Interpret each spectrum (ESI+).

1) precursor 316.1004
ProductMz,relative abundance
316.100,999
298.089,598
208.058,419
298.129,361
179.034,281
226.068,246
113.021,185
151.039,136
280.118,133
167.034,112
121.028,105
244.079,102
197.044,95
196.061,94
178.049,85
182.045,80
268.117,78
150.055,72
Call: C11H19NNaO8+; most likely C11H19NO8 as [M+Na]+. No structure assigned. tR 191 s.
Structure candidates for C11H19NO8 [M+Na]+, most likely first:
N-Acetylmuramic Acid, CC(=O)NC1C(O)OC(CO)C(O)C1OC(C)C(=O)O (28%)
not listed (72%)
Peak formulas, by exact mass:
316.100 = C11H19NNaO8+ precursor
298.089 = C11H17NNaO7+ (loss of H2O)
244.079 = C8H15NNaO6+ (loss of C3H4O2)
226.068 = C8H13NNaO5+ (loss of C3H6O3)
208.058 = C8H11NNaO4+ (loss of C3H8O4)
197.044 = C9H9O5+ (loss of C2H10NNaO3)
196.061 = C9H10NO4+ (loss of C2H9NaO4)
182.045 = C8H8NO4+ (loss of C3H11NaO4)
179.034 = C9H7O4+ (loss of C2H12NNaO4)
178.049 = C9H8NO3+ (loss of C2H11NaO5)
167.034 = C8H7O4+ (loss of C3H12NNaO4)
151.039 = C8H7O3+ (loss of C3H12NNaO5)
150.055 = C8H8NO2+ (loss of C3H11NaO6)
121.028 = C7H5O2+ (loss of C4H14NNaO6)
113.021 = C3H6NaO3+

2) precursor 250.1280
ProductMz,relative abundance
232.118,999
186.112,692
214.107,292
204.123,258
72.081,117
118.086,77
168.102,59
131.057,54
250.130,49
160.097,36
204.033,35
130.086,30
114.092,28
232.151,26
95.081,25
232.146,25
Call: C10H20NO6+; most likely C10H19NO6 as [M+H]+. No structure assigned. Class: Carboxylic acids and derivatives. tR 192 s.
Structure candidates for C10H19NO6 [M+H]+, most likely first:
CC(C)C(NCC1(O)OCC(O)C1O)C(=O)O (in silico) (14%)
CC(C)C(NCC(=O)C(O)C(O)CO)C(=O)O (13%)
O=C(O)CCCCNCC1(O)OCC(O)C1O (4%)
not listed (69%)
Peak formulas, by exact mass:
250.130 = C10H20NO6+ precursor
232.118 = C10H18NO5+ (loss of H2O)
214.107 = C10H16NO4+ (loss of 2 H2O)
204.123 = C9H18NO4+ (loss of CH2O2)
186.112 = C9H16NO3+ (loss of CH2O2 + H2O)
168.102 = C9H14NO2+ (loss of CH6O4)
118.086 = C5H12NO2+ (loss of C5H8O4)
72.081 = C4H10N+ (loss of C6H10O6)

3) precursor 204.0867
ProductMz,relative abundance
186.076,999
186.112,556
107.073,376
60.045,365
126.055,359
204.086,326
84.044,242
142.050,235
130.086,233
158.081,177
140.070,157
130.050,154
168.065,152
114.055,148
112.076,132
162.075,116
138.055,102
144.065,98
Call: Composition C8H14NO5+; not identified further. tR 193 s.
Peak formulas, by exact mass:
204.086 = C8H14NO5+ precursor
186.076 = C8H12NO4+ (loss of H2O)
168.065 = C8H10NO3+ (loss of 2 H2O)
162.075 = C6H12NO4+ (loss of C2H2O)
158.081 = C7H12NO3+ (loss of CH2O2)
144.065 = C6H10NO3+ (loss of C2H4O2)
142.050 = C6H8NO3+ (loss of C2H6O2)
140.070 = C7H10NO2+ (loss of CH2O2 + H2O)
138.055 = C7H8NO2+ (loss of CH6O3)
130.086 = C6H12NO2+ (loss of C2H2O3)
130.050 = C5H8NO3+ (loss of C3H6O2)
126.055 = C6H8NO2+ (loss of C2H6O3)
114.055 = C5H8NO2+ (loss of C3H6O3)
112.076 = C6H10NO+ (loss of C2H4O4)
107.073 = C7H9N+•
84.044 = C4H6NO+ (loss of C4H8O4)
60.045 = C2H6NO+ (loss of C6H8O4)

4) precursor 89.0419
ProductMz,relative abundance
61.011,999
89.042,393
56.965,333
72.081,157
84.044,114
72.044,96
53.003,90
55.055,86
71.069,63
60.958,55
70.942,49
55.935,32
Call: C4H9S+; most likely C4H8S as [M+H]+. No structure assigned. tR 194 s.
Structure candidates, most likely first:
Tetrahydrothiophene, C1CCSC1 as [M+H]+ (10%)
2-ethylsulfanylethanol, CCSCCO as [M+H-H2O]+ (4%)
Allyl methyl sulfide, C=CCSC as [M+H]+ (3%)
not listed (83%)
Peak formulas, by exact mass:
89.042 = C4H9S+ precursor
61.011 = C2H5S+ (loss of C2H4)
55.055 = C4H7+ (loss of H2S)

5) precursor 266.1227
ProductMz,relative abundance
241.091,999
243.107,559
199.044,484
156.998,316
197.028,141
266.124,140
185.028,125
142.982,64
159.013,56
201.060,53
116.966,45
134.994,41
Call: Unknown. tR 195 s.

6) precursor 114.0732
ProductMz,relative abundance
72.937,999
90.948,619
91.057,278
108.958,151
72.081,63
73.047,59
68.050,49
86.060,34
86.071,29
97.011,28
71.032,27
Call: Unassigned. tR 196 s.

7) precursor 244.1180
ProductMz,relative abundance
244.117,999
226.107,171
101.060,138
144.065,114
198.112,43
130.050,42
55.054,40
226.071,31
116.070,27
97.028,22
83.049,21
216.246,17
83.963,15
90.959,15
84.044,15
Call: Composition C11H18NO5+; not identified further. Class: Carboxylic acids and derivatives. tR 200 s.
Peak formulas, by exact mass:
244.117 = C11H18NO5+ precursor
226.107 = C11H16NO4+ (loss of H2O)
198.112 = C10H16NO3+ (loss of CH2O2)
144.065 = C6H10NO3+ (loss of C5H8O2)
130.050 = C5H8NO3+ (loss of C6H10O2)
116.070 = C5H10NO2+ (loss of C6H8O3)
101.060 = C5H9O2+ (loss of C6H9NO3)
97.028 = C5H5O2+ (loss of C6H13NO3)
84.044 = C4H6NO+ (loss of C7H12O4)
83.049 = C5H7O+ (loss of C6H11NO4)
55.054 = C4H7+ (loss of C7H11NO5)

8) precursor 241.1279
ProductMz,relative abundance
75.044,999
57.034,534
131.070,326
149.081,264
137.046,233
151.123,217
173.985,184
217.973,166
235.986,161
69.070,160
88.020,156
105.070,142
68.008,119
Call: Composition C9H21O7+; not identified further. tR 200 s.
Structure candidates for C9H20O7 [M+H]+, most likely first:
OCC(O)COCC(O)COCC(O)CO (25%)
OCC(O)COCC(O)COC(CO)CO (14%)
OCC(CO)OCC(O)COC(CO)CO (8%)
OCC(O)COCC(CO)OCC(O)CO (7%)
OCC(O)COCC(CO)OC(CO)CO (5%)
not listed (41%)
Peak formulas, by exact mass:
149.081 = C6H13O4+ (loss of C3H8O3)
131.070 = C6H11O3+ (loss of C3H10O4)
105.070 = C8H9+ (loss of CH12O7)
75.044 = C3H7O2+ (loss of C6H14O5)
69.070 = C5H9+ (loss of C4H12O7)
57.034 = C3H5O+ (loss of C6H16O6)

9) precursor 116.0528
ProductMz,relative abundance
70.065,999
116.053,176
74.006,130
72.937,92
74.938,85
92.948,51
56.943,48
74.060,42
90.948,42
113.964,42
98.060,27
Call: Composition C5H10NS+; not identified further. Possibly formed in the source. tR 201 s.
Peak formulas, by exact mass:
116.053 = C5H10NS+ precursor
74.006 = C2H4NS+ (loss of C3H6)
70.065 = C4H8N+ (loss of CH2S)

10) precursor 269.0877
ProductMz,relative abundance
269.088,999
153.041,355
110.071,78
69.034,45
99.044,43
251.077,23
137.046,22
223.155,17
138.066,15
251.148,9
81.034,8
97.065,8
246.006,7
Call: C10H13N4O5+; most likely C10H12N4O5 as [M+H]+. No structure assigned. tR 202 s.
Peak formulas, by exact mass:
269.088 = C10H13N4O5+ precursor
251.077 = C10H11N4O4+ (loss of H2O)
153.041 = C5H5N4O2+ (loss of C5H8O3)
138.066 = C6H8N3O+ (loss of C4H5NO4)
137.046 = C5H5N4O+ (loss of C5H8O4)
110.071 = C5H8N3+ (loss of C5H5NO5)
99.044 = C5H7O2+ (loss of C5H6N4O3)
69.034 = C4H5O+

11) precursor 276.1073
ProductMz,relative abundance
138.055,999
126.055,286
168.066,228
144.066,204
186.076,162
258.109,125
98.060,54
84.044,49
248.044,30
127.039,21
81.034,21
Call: Composition C11H18NO7+; not identified further. Class: Organooxygen compounds. tR 203 s.
Peak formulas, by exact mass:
186.076 = C8H12NO4+ (loss of C3H6O3)
168.066 = C8H10NO3+ (loss of C3H8O4)
144.066 = C6H10NO3+ (loss of C5H8O4)
138.055 = C7H8NO2+ (loss of C4H10O5)
126.055 = C6H8NO2+ (loss of C5H10O5)
98.060 = C5H8NO+ (loss of C6H10O6)
84.044 = C4H6NO+ (loss of C7H12O6)

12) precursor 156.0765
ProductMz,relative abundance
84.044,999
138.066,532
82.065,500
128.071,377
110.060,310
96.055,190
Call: C6H10N3O2+; most likely C6H9N3O2 as [M+H]+. No structure assigned. tR 204 s.
Peak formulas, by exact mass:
138.066 = C6H8N3O+ (loss of H2O)
96.055 = C4H6N3+ (loss of C2H4O2)
84.044 = C4H6NO+ (loss of C2H4N2O)
82.065 = C5H8N+ (loss of CH2N2O2)

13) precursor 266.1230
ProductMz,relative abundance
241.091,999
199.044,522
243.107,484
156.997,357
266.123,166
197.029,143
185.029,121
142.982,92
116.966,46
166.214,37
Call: Unassigned. tR 205 s.

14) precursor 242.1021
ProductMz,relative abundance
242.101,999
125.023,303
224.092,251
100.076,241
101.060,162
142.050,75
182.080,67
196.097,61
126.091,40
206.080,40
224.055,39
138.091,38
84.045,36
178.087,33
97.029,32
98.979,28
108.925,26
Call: C11H16NO5+; most likely C11H15NO5 as [M+H]+. No structure assigned. tR 205 s.
Peak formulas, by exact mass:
242.101 = C11H16NO5+ precursor
224.092 = C11H14NO4+ (loss of H2O)
206.080 = C11H12NO3+ (loss of 2 H2O)
196.097 = C10H14NO3+ (loss of CH2O2)
182.080 = C9H12NO3+ (loss of C2H4O2)
178.087 = C10H12NO2+ (loss of CH2O2 + H2O)
142.050 = C6H8NO3+ (loss of C5H8O2)
138.091 = C8H12NO+ (loss of C3H4O4)
126.091 = C7H12NO+ (loss of C4H4O4)
125.023 = C6H5O3+ (loss of C5H11NO2)
101.060 = C5H9O2+ (loss of C6H7NO3)
100.076 = C5H10NO+ (loss of C6H6O4)
97.029 = C5H5O2+ (loss of C6H11NO3)
84.045 = C4H6NO+ (loss of C7H10O4)

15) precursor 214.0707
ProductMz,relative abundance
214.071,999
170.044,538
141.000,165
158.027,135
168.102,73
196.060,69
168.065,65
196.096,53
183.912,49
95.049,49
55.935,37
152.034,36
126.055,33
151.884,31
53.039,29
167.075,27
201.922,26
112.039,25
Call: Composition C9H12NO5+; not identified further. tR 209 s.
Peak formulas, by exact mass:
214.071 = C9H12NO5+ precursor
196.060 = C9H10NO4+ (loss of H2O)
170.044 = C7H8NO4+ (loss of C2H4O)
168.065 = C8H10NO3+ (loss of CH2O2)
152.034 = C7H6NO3+ (loss of C2H6O2)
126.055 = C6H8NO2+ (loss of C3H4O3)
112.039 = C5H6NO2+ (loss of C4H6O3)
95.049 = C6H7O+ (loss of C3H5NO4)
53.039 = C4H5+ (loss of C5H7NO5)

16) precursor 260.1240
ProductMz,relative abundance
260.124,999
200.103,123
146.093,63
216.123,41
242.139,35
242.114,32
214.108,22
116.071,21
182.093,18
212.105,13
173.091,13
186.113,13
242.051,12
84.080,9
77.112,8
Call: C10H18N3O5+; most likely C10H17N3O5 as [M+H]+. No structure assigned. tR 209 s.
Peak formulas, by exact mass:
260.124 = C10H18N3O5+ precursor
242.114 = C10H16N3O4+ (loss of H2O)
200.103 = C8H14N3O3+ (loss of C2H4O2)
182.093 = C8H12N3O2+ (loss of C2H6O3)
173.091 = C7H13N2O3+ (loss of C3H5NO2)
146.093 = C5H12N3O2+ (loss of C5H6O3)
116.071 = C5H10NO2+ (loss of C5H8N2O3)
84.080 = C5H10N+ (loss of C5H8N2O5)

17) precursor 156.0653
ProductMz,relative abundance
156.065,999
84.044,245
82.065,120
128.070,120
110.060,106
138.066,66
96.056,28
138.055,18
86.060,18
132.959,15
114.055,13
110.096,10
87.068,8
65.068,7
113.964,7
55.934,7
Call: Composition C7H10NO3+; not identified further. tR 215 s.
Structure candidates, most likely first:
allomethadione, C=CCN1C(=O)OC(C)C1=O as [M+H]+ (30%)
4-amino-5,6-dioxoheptanoic acid, CC(=O)C(=O)C(N)CCC(=O)O as [M+H-H2O]+ (26%)
1-(2-hydroxyethyl)-5-oxopyrrolidine-2-carboxylic acid, O=C(O)C1CCC(=O)N1CCO as [M+H-H2O]+ (5%)
CC(=O)C(=O)NCCCC(=O)O as [M+H-H2O]+ (in silico) (4%)
not listed (35%)
Peak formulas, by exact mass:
156.065 = C7H10NO3+ precursor
138.055 = C7H8NO2+ (loss of H2O)
128.070 = C6H10NO2+ (loss of CO)
114.055 = C5H8NO2+ (loss of C2H2O)
110.060 = C6H8NO+ (loss of CH2O2)
86.060 = C4H8NO+ (loss of C3H2O2)
84.044 = C4H6NO+ (loss of C3H4O2)
82.065 = C5H8N+ (loss of C2H2O3)

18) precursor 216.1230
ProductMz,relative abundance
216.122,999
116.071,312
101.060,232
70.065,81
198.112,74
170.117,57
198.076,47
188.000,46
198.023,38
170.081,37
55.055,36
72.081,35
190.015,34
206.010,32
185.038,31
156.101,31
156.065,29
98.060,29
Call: C10H18NO4+; most likely C10H17NO4 as [M+H]+. No structure assigned. Class: Carboxylic acids and derivatives. tR 216 s.
Peak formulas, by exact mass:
216.122 = C10H18NO4+ precursor
198.112 = C10H16NO3+ (loss of H2O)
170.117 = C9H16NO2+ (loss of CH2O2)
170.081 = C8H12NO3+ (loss of C2H6O)
156.101 = C8H14NO2+ (loss of C2H4O2)
156.065 = C7H10NO3+ (loss of C3H8O)
116.071 = C5H10NO2+ (loss of C5H8O2)
101.060 = C5H9O2+ (loss of C5H9NO2)
98.060 = C5H8NO+ (loss of C5H10O3)
72.081 = C4H10N+ (loss of C6H8O4)
70.065 = C4H8N+ (loss of C6H10O4)
55.055 = C4H7+ (loss of C6H11NO4)

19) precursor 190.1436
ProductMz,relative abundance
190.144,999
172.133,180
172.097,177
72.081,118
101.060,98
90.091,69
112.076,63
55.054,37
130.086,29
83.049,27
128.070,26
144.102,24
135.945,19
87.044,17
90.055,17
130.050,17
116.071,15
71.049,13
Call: Composition C9H20NO3+; not identified further. tR 218 s.
Peak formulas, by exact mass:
190.144 = C9H20NO3+ precursor
172.133 = C9H18NO2+ (loss of H2O)
144.102 = C7H14NO2+ (loss of C2H6O)
130.086 = C6H12NO2+ (loss of C3H8O)
128.070 = C6H10NO2+ (loss of C3H10O)
116.071 = C5H10NO2+ (loss of C4H10O)
112.076 = C6H10NO+ (loss of C3H10O2)
101.060 = C5H9O2+ (loss of C4H11NO)
90.091 = C4H12NO+ (loss of C5H8O2)
90.055 = C3H8NO2+ (loss of C6H12O)
87.044 = C4H7O2+ (loss of C5H13NO)
83.049 = C5H7O+ (loss of C4H13NO2)
72.081 = C4H10N+ (loss of C5H10O3)
71.049 = C4H7O+ (loss of C5H13NO2)
55.054 = C4H7+ (loss of C5H13NO3)

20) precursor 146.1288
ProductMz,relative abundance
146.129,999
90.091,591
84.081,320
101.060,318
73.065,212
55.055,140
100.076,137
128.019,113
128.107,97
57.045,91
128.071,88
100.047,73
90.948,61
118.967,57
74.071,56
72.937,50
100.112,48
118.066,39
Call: C6H16N3O+; most likely C6H15N3O as [M+H]+. No structure assigned. tR 220 s.
Peak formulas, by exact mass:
146.129 = C6H16N3O+ precursor
100.076 = C5H10NO+ (loss of CH6N2)
90.091 = C4H12NO+ (loss of C2H4N2)
84.081 = C5H10N+ (loss of CH6N2O)
73.065 = C4H9O+ (loss of C2H7N3)
57.045 = C2H5N2+ (loss of C4H11NO)
55.055 = C4H7+ (loss of C2H9N3O)

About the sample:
Organism or sample type: Homo sapiens
Material: stool
Treatment: vegan diet
Method: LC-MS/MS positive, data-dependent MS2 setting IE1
Extract: lyophilized
Study: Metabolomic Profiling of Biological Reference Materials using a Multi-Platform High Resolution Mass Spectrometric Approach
